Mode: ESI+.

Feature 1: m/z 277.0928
69.033 0.02
85.028 0.02
86.096 0.11
88.039 0.05 (C3H6NO2+)
97.028 0.03 (C5H5O2+)
127.039 0.03 (C6H7O3+)
132.102 0.06
144.102 0.04
161.068 0.02
176.082 0.65 (C9H10N3O+)
177.085 0.03
212.128 0.04
230.138 0.17
231.142 0.03
232.071 0.46 (C11H10N3O3+ (CH3NO lost))
233.075 0.03
233.132 0.02
248.148 0.02
249.098 0.23 (C11H13N4O3+ (CO lost))
258.133 0.14
259.137 0.03
277.092 1.00 (C12H13N4O4+ precursor)
Call: Composition C12H13N4O4+; not identified further. Estimated probability 1.00. Retention time: 0.4 min.

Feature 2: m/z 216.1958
55.055 0.01 (C4H7+)
57.070 0.01 (C4H9+)
71.049 0.01
72.081 0.03 (C4H10N+)
76.076 0.21 (C3H10NO+)
81.070 0.01 (C6H9+)
85.065 0.03 (C5H9O+)
95.049 0.01
95.086 0.01 (C7H11+)
97.065 0.01
99.044 0.02
116.071 0.01
116.107 0.39 (C6H14NO+)
117.110 0.01
123.117 0.02 (C9H15+ (C3H11NO2 lost))
125.096 0.01
139.075 0.01
151.937 0.02
157.086 0.01
160.133 0.02
181.086 0.01
216.196 1.00 (C12H26NO2+ precursor)
Call: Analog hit: 4-Hydroxy-1-(2-hydroxyethyl)-2,2,6,6-tetramethylpiperidine | CC1(C)CC(O)CC(C)(C)N1CCO | [M+H]+ | delta +14.0157 | +CH2. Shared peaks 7, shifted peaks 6. That gives C12H25NO2 ([M+H]+). The formula is firmer than the structure. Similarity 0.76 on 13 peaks. Retention time: 0.5 min.

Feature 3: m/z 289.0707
60.056 0.11
111.044 0.27 (C6H7O2+)
113.060 0.15
114.063 0.07
123.044 0.40 (C7H7O2+)
127.039 0.22 (C6H7O3+)
135.044 1.00 (C8H7O2+)
136.047 0.06
139.039 0.66 (C7H7O3+)
149.023 0.06 (C8H5O3+)
151.039 0.33 (C8H7O3+)
163.039 0.27 (C9H7O3+)
179.033 0.06 (C9H7O4+)
212.071 0.12
230.081 0.72
231.085 0.05
243.064 0.05 (C14H11O4+ (CH2O2 lost))
259.060 0.08 (C14H11O5+ (CH2O lost))
261.076 0.09 (C14H13O5+ (CO lost))
271.060 0.10 (C15H11O5+ (H2O lost))
271.119 0.10
289.071 0.10 (C15H13O6+ precursor)
Call: Likely formula C15H12O6 ([M+H]+, ion C15H13O6+). Estimated probability 0.98. Retention time: 0.6 min.
Candidates for C15H12O6 [M+H]+, with the chance of each: 0.07 2-(2,6-dihydroxyphenyl)-5,7-dihydroxy-4H-chromen-3-one, O=C1Cc2c(O)cc(O)cc2OC1c1c(O)cccc1O | 0.06 Oc1ccc2c(c1)OC1c3c(O)cc(O)cc3OC2C1O | 0.04 O=C1C=CC(C2Oc3cc(O)cc(O)c3CC2O)=CC1=O | 0.83 not listed

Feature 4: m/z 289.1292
60.056 0.07
111.044 0.09 (C6H7O2+)
113.060 0.15 (C6H9O2+)
114.063 0.05
123.044 0.17 (C7H7O2+)
127.039 0.08 (C6H7O3+)
135.044 0.31 (C8H7O2+)
137.023 0.05 (C7H5O3+)
139.039 0.21 (C7H7O3+)
151.039 0.11 (C8H7O3+)
163.038 0.08 (C9H7O3+)
176.118 0.11 (C10H14N3+)
212.071 0.09 (C13H10NO2+ (CH7N3O lost))
221.076 0.04
224.927 0.05
230.081 0.48 (C13H12NO3+ (CH5N3 lost))
243.966 0.09
248.971 0.04
266.980 0.03
271.060 0.04
271.118 0.05 (C14H15N4O2+ (H2O lost))
289.128 1.00 (C14H17N4O3+ precursor)
Call: Likely formula C14H16N4O3 ([M+H]+, ion C14H17N4O3+). Estimated probability 0.73. Retention time: 0.7 min.

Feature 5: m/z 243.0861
61.029 0.09 (C2H5O2+)
81.070 0.07 (C6H9+)
95.049 0.07 (C6H7O+)
102.091 0.11
109.065 0.07 (C7H9O+)
123.044 0.21 (C7H7O2+)
123.117 0.06
133.028 0.08 (C8H5O2+)
137.060 0.15 (C8H9O2+)
140.047 0.54 (C7H8O3+•)
155.070 1.00 (C8H11O3+ (C3H4O3 lost))
165.054 0.22 (C9H9O3+ (C2H6O3 lost))
179.070 0.12 (C10H11O3+ (CH2O2 + H2O lost))
180.041 0.10 (C9H8O4+•)
181.049 0.71 (C9H9O4+ (C2H6O2 lost))
193.049 0.31 (C10H9O4+ (CH6O2 lost))
193.138 0.15
195.065 0.15 (C10H11O4+ (CH4O2 lost))
197.080 0.11 (C10H13O4+ (CH2O2 lost))
207.065 0.30 (C11H11O4+ (2 H2O lost))
225.075 0.20 (C11H13O5+ (H2O lost))
243.085 0.18 (C11H15O6+ precursor)
Call: Likely formula C11H14O6 ([M+H]+, ion C11H15O6+). Likely class: Organooxygen compounds. Estimated probability 0.98. Retention time: 1.1 min.
Candidates for C11H14O6 [M+H]+, with the chance of each: 0.48 2,3-dihydroxy-1-(4-hydroxy-3,5-dimethoxyphenyl)propan-1-one, COc1cc(C(=O)C(O)CO)cc(OC)c1O | 0.04 methyl 2-hydroxy-2-(4-hydroxy-3,5-dimethoxyphenyl)acetate, COC(=O)C(O)c1cc(OC)c(O)c(OC)c1 | 0.48 not listed

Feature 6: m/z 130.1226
55.055 0.05 (C4H7+ (C3H9NO lost))
56.050 0.10 (C3H6N+ (C4H10O lost))
57.034 0.04 (C3H5O+ (C4H11N lost))
57.070 0.04 (C4H9+ (C3H7NO lost))
67.054 0.18 (C5H7+ (C2H9NO lost))
69.070 0.24 (C5H9+ (C2H7NO lost))
70.065 0.06 (C4H8N+ (C3H8O lost))
71.049 0.26 (C4H7O+ (C3H9N lost))
74.096 0.04 (C4H12N+ (C3H4O lost))
78.997 0.04
84.044 0.39
84.081 0.09 (C5H10N+ (C2H6O lost))
85.028 0.05
93.070 0.04
95.085 0.85 (C7H11+ (H2O + NH3 lost))
96.089 0.06
97.008 0.42
103.054 0.13
112.112 0.09 (C7H14N+ (H2O lost))
113.096 0.06 (C7H13O+ (NH3 lost))
120.023 0.15
130.123 1.00 (C7H16NO+ precursor)
Call: Composition C7H16NO+; not identified further. Estimated probability 0.99. Retention time: 1.1 min.

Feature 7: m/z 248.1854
81.070 0.09 (C6H9+)
85.065 0.74 (C5H9O+)
95.086 0.10 (C7H11+)
97.029 0.09 (C5H5O2+)
99.044 0.11 (C5H7O2+)
107.086 0.12 (C8H11+)
109.065 0.16 (C7H9O+)
121.101 0.16 (C9H13+)
123.080 0.08 (C8H11O+)
124.087 0.40
135.080 0.08 (C9H11O+)
149.096 0.18 (C10H13O+ (C2H13NO3 lost))
153.091 0.16 (C9H13O2+ (C3H13NO2 lost))
167.107 1.00 (C10H15O2+ (C2H11NO2 lost))
168.110 0.08
181.086 0.09
185.117 0.39 (C10H17O3+ (C2H9NO lost))
195.102 0.15
207.063 0.10
213.111 0.08
224.927 0.77
231.060 0.17
Call: Likely formula C12H22O4 ([M+NH4]+, ion C12H26NO4+). Estimated probability 0.93. Retention time: 1.3 min.

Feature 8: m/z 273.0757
72.080 0.03
74.096 0.04
95.049 0.03
95.085 0.03
107.049 0.11 (C7H7O+)
111.007 0.03
123.044 1.00 (C7H7O2+)
124.047 0.04
135.044 0.06 (C8H7O2+)
137.060 0.13 (C8H9O2+)
139.039 0.06 (C7H7O3+)
147.044 0.06 (C9H7O2+)
151.039 0.05 (C8H7O3+)
163.039 0.12 (C9H7O3+)
163.075 0.04
183.030 0.03
189.053 0.04
195.100 0.03
227.023 0.09
237.112 0.04
255.062 0.03
273.073 0.28 (C15H13O5+ precursor)
Call: Likely formula C15H12O5 ([M+H]+, ion C15H13O5+). Estimated probability 0.81. Retention time: 1.5 min.
Candidates, with the chance of each: 0.08 3,4,9-Trihydroxypterocarpan, Oc1ccc2c(c1)OC1c3ccc(O)c(O)c3OCC21 as [M+H]+ | 0.03 Robinetinidol, Oc1ccc2c(c1)OC(c1cc(O)c(O)c(O)c1)C(O)C2 as [M+H-H2O]+ | 0.89 not listed

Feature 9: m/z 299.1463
87.044 0.01 (C4H7O2+)
89.060 0.16 (C4H9O2+)
95.085 0.01 (C7H11+)
99.044 0.01 (C5H7O2+)
133.086 0.10 (C6H13O3+)
167.068 0.01 (C7H12NaO3+)
177.112 0.03 (C8H17O4+)
195.099 0.03 (C9H16NaO3+)
225.109 0.01 (C10H18NaO4+ (C3H6O2 lost))
239.149 0.01 (C10H23O6+ (C3HNa lost))
241.104 0.01 (C10H18NaO5+ (C3H6O lost))
251.125 0.08 (C12H20NaO4+ (CH4O2 lost))
269.136 0.01 (C12H22NaO5+ (CH2O lost))
281.136 0.13 (C13H22NaO5+ (H2O lost))
282.139 0.01
283.175 0.11
299.146 1.00 (C13H24NaO6+ precursor)
Call: Likely formula C13H24O6 ([M+Na]+, ion C13H24NaO6+). Estimated probability 0.92. Retention time: 1.6 min.

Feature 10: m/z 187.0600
74.024 0.05
81.070 0.18 (C6H9+)
84.960 0.04
88.021 0.08
95.086 0.12
99.080 0.07 (C6H11O+ (C2O4 lost))
105.070 0.04
109.028 0.06 (C6H5O2+ (C2H6O3 lost))
109.065 0.08 (C7H9O+ (CH2O4 lost))
113.023 0.05 (C5H5O3+ (C3H6O2 lost))
123.080 0.36
123.117 0.05
127.039 0.39 (C6H7O3+ (C2H4O2 lost))
127.075 0.07
141.055 0.17 (C7H9O3+ (CH2O2 lost))
141.091 0.12
147.044 0.09
151.075 0.16
155.034 1.00 (C7H7O4+ (CH4O lost))
169.049 0.05 (C8H9O4+ (H2O lost))
169.086 0.13
187.060 0.07 (C8H11O5+ precursor)
Call: Likely formula C8H10O5 ([M+H]+, ion C8H11O5+). Estimated probability 0.81. Retention time: 1.6 min.
Candidates for C8H10O5 [M+H]+, with the chance of each: 0.18 methyl 2-(3-methoxy-5-oxo-2H-furan-2-yl)acetate, COC(=O)CC1OC(=O)C=C1OC | 0.82 not listed

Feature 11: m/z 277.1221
79.054 0.03
91.054 0.04 (C7H7+)
105.070 0.05 (C8H9+)
107.049 0.21 (C7H7O+)
117.070 0.03
129.070 0.16 (C10H9+)
135.044 1.00 (C8H7O2+)
136.047 0.04
141.070 0.08 (C11H9+)
142.078 0.76 (C11H10+•)
143.086 0.13 (C11H11+)
157.065 0.12 (C11H9O+)
158.072 0.06
213.923 0.10
233.132 0.08 (C18H17+ (CO2 lost))
235.094 0.06
241.107 0.03
249.091 0.03
253.880 0.05
254.911 0.05
272.921 0.03
277.123 0.45 (C19H17O2+ precursor)
Call: Composition C19H17O2+; not identified further. Estimated probability 0.99. Retention time: 1.7 min.

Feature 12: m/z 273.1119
81.070 0.07
95.049 0.10 (C6H7O+)
99.044 0.08 (C5H7O2+)
121.065 0.21 (C8H9O+)
123.044 0.57 (C7H7O2+)
135.044 0.08 (C8H7O2+)
137.059 0.10 (C8H9O2+)
149.060 0.85 (C9H9O2+)
151.075 0.36 (C9H11O2+)
153.070 0.13 (C12H9+)
163.039 0.09 (C9H7O3+)
163.075 0.07 (C10H11O2+)
181.065 0.68 (C13H9O+ (C3H8O3 lost))
195.080 0.15 (C14H11O+ (C2H6O3 lost))
208.955 0.12
209.060 0.27 (C14H9O2+ (C2H8O2 lost))
213.091 0.88 (C14H13O2+ (C2H4O2 lost))
227.175 0.08
233.072 0.07
241.085 1.00 (C15H13O3+ (CH4O lost))
242.090 0.15
273.110 0.68 (C16H17O4+ precursor)
Call: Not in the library, but it fragments like Rhapontigenin (COc1ccc(C=Cc2cc(O)cc(O)c2)cc1O) offset by +14.0157 = +CH2. 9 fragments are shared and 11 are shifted. Formula C16H16O4, [M+H]+. The link is tentative. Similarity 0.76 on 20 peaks. Retention time: 1.8 min.

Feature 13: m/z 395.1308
136.095 0.01
167.069 0.02
171.833 0.01
181.050 0.02
185.042 0.09 (C6H10NaO5+)
203.054 0.01
232.070 0.30 (C11H13NaO4+•)
233.078 0.19 (C11H14NaO4+)
288.280 0.01
321.899 0.01
364.114 0.01
365.120 0.02 (C16H22NaO8+ (CH2O lost))
384.250 0.01
395.130 1.00 (C17H24NaO9+ precursor)
Call: Level 2: Syringin | C17H24O9 | [M+Na]+ | OCC=Cc1cc(OC)c(OC2OC(CO)C(O)C(O)C2O)c(OC)c1 Regioisomers cannot be ruled out by MS2. Belongs to Organic oxygen compounds / Organooxygen compounds. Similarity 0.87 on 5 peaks. Retention time: 2.1 min.

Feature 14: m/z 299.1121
98.975 0.14
153.054 0.25 (C8H9O3+)
158.996 0.12
177.007 0.11
185.081 1.00 (C9H13O4+)
192.078 0.28 (C11H12O3+•)
194.057 0.97 (C10H10O4+•)
197.081 0.29 (C10H13O4+)
208.073 0.15 (C11H12O4+•)
209.081 0.56 (C11H13O4+ (C3H6O3 lost))
220.073 0.14 (C12H12O4+•)
223.054 0.51
223.096 0.22 (C12H15O4+ (C2H4O3 lost))
232.059 0.13
235.096 0.23 (C13H15O4+ (CH2O2 + H2O lost))
236.067 0.18 (C12H12O5+•)
251.091 0.52 (C13H15O5+ (CH4O2 lost))
259.065 0.76
263.091 0.19 (C14H15O5+ (2 H2O lost))
268.070 0.61
277.076 0.11
281.102 0.12 (C14H17O6+ (H2O lost))
Call: Composition C14H19O7+; not identified further. Estimated probability 0.98. Retention time: 2.3 min.

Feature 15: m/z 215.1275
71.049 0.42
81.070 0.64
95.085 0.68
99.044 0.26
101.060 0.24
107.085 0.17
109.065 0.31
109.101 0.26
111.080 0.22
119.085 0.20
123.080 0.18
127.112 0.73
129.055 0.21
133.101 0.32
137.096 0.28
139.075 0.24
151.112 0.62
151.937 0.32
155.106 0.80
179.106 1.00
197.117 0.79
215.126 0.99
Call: Not annotated. Retention time: 2.5 min.

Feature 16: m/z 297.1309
71.049 0.04 (C4H7O+)
81.070 0.04 (C6H9+)
95.086 0.04 (C7H11+)
99.044 0.08 (C5H7O2+)
107.049 0.16 (C7H7O+)
109.064 0.05 (C7H9O+)
123.043 0.05 (C7H7O2+)
123.080 0.04 (C8H11O+)
131.049 0.15 (C9H7O+)
132.057 0.07 (C9H8O+•)
133.065 0.27 (C9H9O+)
159.080 0.05 (C11H11O+)
159.102 0.05 (C8H15O3+)
177.091 0.05 (C11H13O2+)
199.075 0.07
211.075 0.07
223.094 0.13 (C10H16NaO4+ (C3H6O2 lost))
232.928 0.04
237.091 0.11
239.125 0.27 (C11H20NaO4+ (C2H2O2 lost))
279.141 0.19
297.131 1.00 (C13H22NaO6+ precursor)
Call: Composition C13H22NaO6+; not identified further. Another ion of the same compound would help confirm this. Estimated probability 0.97. Retention time: 2.6 min.

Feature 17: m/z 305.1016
69.034 0.04 (C4H5O+)
95.049 0.04
97.065 0.02
99.044 0.07 (C5H7O2+)
113.060 0.98 (C6H9O2+)
114.063 0.08
119.049 0.04
123.080 0.03
137.060 0.74 (C8H9O2+)
138.063 0.06
139.039 1.00 (C7H7O3+)
140.042 0.04
147.044 0.12 (C9H7O2+)
149.096 0.02
167.070 0.03
175.075 0.03
179.070 0.16 (C10H11O3+)
193.086 0.03
221.080 0.06 (C12H13O4+ (C4H4O2 lost))
223.132 0.04
241.141 0.02
287.119 0.02
Call: Likely formula C16H16O6 ([M+H]+, ion C16H17O6+). Estimated probability 0.94. Retention time: 3.0 min.

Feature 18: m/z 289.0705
86.060 0.07
99.044 0.06 (C5H7O2+)
111.044 0.25 (C6H7O2+)
113.059 0.06
114.063 0.04
123.044 0.40 (C7H7O2+)
127.039 0.32 (C6H7O3+)
135.044 1.00 (C8H7O2+)
136.047 0.04
139.039 0.76 (C7H7O3+)
149.023 0.06 (C8H5O3+)
151.039 0.35 (C8H7O3+)
163.039 0.31 (C9H7O3+)
179.033 0.04 (C9H7O4+)
207.138 0.08
225.148 0.05
231.065 0.06 (C13H11O4+ (C2H2O2 lost))
243.065 0.04
259.060 0.09 (C14H11O5+ (CH2O lost))
261.075 0.11 (C14H13O5+ (CO lost))
271.059 0.14 (C15H11O5+ (H2O lost))
289.071 0.14 (C15H13O6+ precursor)
Call: Likely formula C15H12O6 ([M+H]+, ion C15H13O6+). Estimated probability 0.95. Retention time: 3.0 min.
Candidates for C15H12O6 [M+H]+, with the chance of each: 0.12 2-(3,4-dihydroxyphenyl)-2H-chromene-3,5,7-triol, OC1=Cc2c(O)cc(O)cc2OC1c1ccc(O)c(O)c1 | 0.06 Oc1ccc2c(c1)OC1c3c(O)cc(O)cc3OC2C1O | 0.05 2-(2,6-dihydroxyphenyl)-5,7-dihydroxy-4H-chromen-3-one, O=C1Cc2c(O)cc(O)cc2OC1c1c(O)cccc1O | 0.77 not listed

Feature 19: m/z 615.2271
151.039 0.37 (C8H7O3+)
163.039 0.41 (C9H7O3+)
167.070 0.60 (C9H11O3+)
181.049 1.00 (C9H9O4+)
217.122 0.40 (C14H17O2+)
219.101 0.19 (C13H15O3+)
235.132 0.42 (C14H19O3+)
243.101 0.64 (C15H15O3+)
249.112 0.37 (C14H17O4+)
253.143 0.45 (C14H21O4+)
289.164 0.17 (C14H25O6+)
311.091 0.21 (C18H15O5+)
313.106 0.19 (C18H17O5+)
319.117 0.20 (C17H19O6+)
325.106 0.21 (C19H17O5+)
329.102 0.44 (C18H17O6+)
343.118 0.25 (C19H19O6+)
361.128 0.54 (C19H21O7+)
389.122 0.76 (C20H21O8+)
403.137 0.21 (C21H23O8+)
417.154 0.21 (C22H25O8+)
421.149 0.28 (C21H25O9+)
Call: Likely formula C28H38O15 ([M+H]+, ion C28H39O15+). Estimated probability 0.76. Retention time: 3.2 min.

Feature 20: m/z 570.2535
85.028 0.06 (C4H5O2+)
151.075 0.06 (C9H11O2+)
157.065 0.05 (C11H9O+)
161.059 0.05 (C10H9O2+)
163.075 0.06 (C10H11O2+)
167.070 0.23 (C9H11O3+)
175.075 0.04 (C11H11O2+)
181.086 0.46 (C10H13O3+)
189.091 0.46 (C12H13O2+)
207.101 0.10 (C12H15O3+)
219.101 0.75
220.105 0.05
249.112 0.17
257.117 0.06 (C16H17O3+)
285.112 0.16 (C17H17O4+)
311.127 0.05 (C19H19O4+)
315.122 0.10 (C18H19O5+)
317.138 0.21 (C18H21O5+)
331.154 0.05 (C19H23O5+)
343.153 0.23 (C20H23O5+)
361.164 1.00 (C20H25O6+)
362.167 0.10
Call: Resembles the [M+NH4]+ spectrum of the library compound (COc1ccc(C2Oc3c(OC)cc(CCCO)cc3C2COC2OC(CO)C(O)C(O)C2O)cc1OC, m/z 554.2596); the precursor differs by +O. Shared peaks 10, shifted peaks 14. So [M+NH4]+ of C27H36O12. The scaffold is a hypothesis. Retention time: 3.3 min.

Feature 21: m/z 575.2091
103.039 0.01 (C4H7O3+)
159.042 0.01 (C8H8NaO2+)
177.051 0.01
181.049 0.01 (C9H9O4+)
185.042 0.02 (C6H10NaO5+)
232.071 0.01
233.077 0.01
267.118 0.01
309.094 0.01 (C13H18NaO7+)
365.083 0.01
382.138 0.01
383.146 0.02 (C20H24NaO6+)
394.138 0.01
395.146 0.01
397.124 0.02 (C20H22NaO7+)
412.148 0.05 (C21H25NaO7+•)
413.156 0.20 (C21H26NaO7+)
414.160 0.02
545.201 0.01
575.210 1.00 (C27H36NaO12+ precursor)
Call: Likely formula C27H36O12 ([M+Na]+, ion C27H36NaO12+). Estimated probability 0.99. Retention time: 3.3 min.

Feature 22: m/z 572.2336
107.049 0.03
131.049 0.03
151.075 0.04
161.060 0.06 (C10H9O2+)
163.075 0.20 (C10H11O2+)
167.070 1.00 (C9H11O3+)
168.073 0.04
177.091 0.04 (C11H13O2+)
179.070 0.05 (C10H11O3+)
181.049 0.41 (C9H9O4+)
181.085 0.10 (C10H13O3+)
187.075 0.03
193.086 0.27 (C11H13O3+)
199.060 0.03
219.101 0.03
233.117 0.05 (C14H17O3+)
237.112 0.04 (C13H17O4+)
323.127 0.04
355.153 0.12
387.180 0.10 (C22H27O6+)
405.190 0.26 (C22H29O7+)
406.194 0.03
Call: Likely formula C26H34O13 ([M+NH4]+, ion C26H38NO13+). Estimated probability 0.93. Retention time: 3.4 min.

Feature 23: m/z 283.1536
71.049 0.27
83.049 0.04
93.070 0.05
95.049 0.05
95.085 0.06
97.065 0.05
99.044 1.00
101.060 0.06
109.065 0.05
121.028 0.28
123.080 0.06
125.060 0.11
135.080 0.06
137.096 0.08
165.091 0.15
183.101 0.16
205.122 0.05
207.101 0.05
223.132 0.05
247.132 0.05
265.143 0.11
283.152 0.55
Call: Unassigned. Retention time: 3.4 min.

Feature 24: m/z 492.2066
71.049 0.10 (C4H7O+)
113.060 0.04
127.039 0.03
127.075 0.14 (C7H11O2+)
131.070 0.07 (C6H11O3+)
145.086 1.00 (C7H13O3+)
146.089 0.04
191.091 0.06 (C8H15O5+)
249.075 0.03
257.102 0.03
275.112 0.03
Call: Likely formula C21H30O12 ([M+NH4]+, ion C21H34NO12+). Estimated probability 0.92. Retention time: 3.5 min.

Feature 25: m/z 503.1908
107.049 0.17 (C7H7O+)
133.065 0.08 (C9H9O+)
145.064 0.04
153.054 0.13 (C8H9O3+)
159.080 0.07 (C11H11O+)
173.060 0.05 (C11H9O2+)
175.075 0.04
177.054 0.06 (C10H9O3+)
185.059 0.03
187.075 0.17 (C12H11O2+)
191.070 0.13 (C11H11O3+)
203.070 0.16 (C12H11O3+)
204.078 0.14 (C12H12O3+•)
205.086 0.16 (C12H13O3+)
206.093 0.09
217.085 0.09 (C13H13O3+)
287.090 0.08 (C16H15O5+)
313.143 0.22 (C19H21O4+)
323.127 0.41 (C20H19O4+)
324.131 0.04
341.138 1.00 (C20H21O5+)
342.141 0.10
Call: Tentative composition C26H31O10+. Estimated probability 0.78. Retention time: 3.6 min.

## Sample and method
Mass spectrometer: Q Exactive
Sample metadata: method: C18 positive ESI Q Exactive Plus; run type: blank
Data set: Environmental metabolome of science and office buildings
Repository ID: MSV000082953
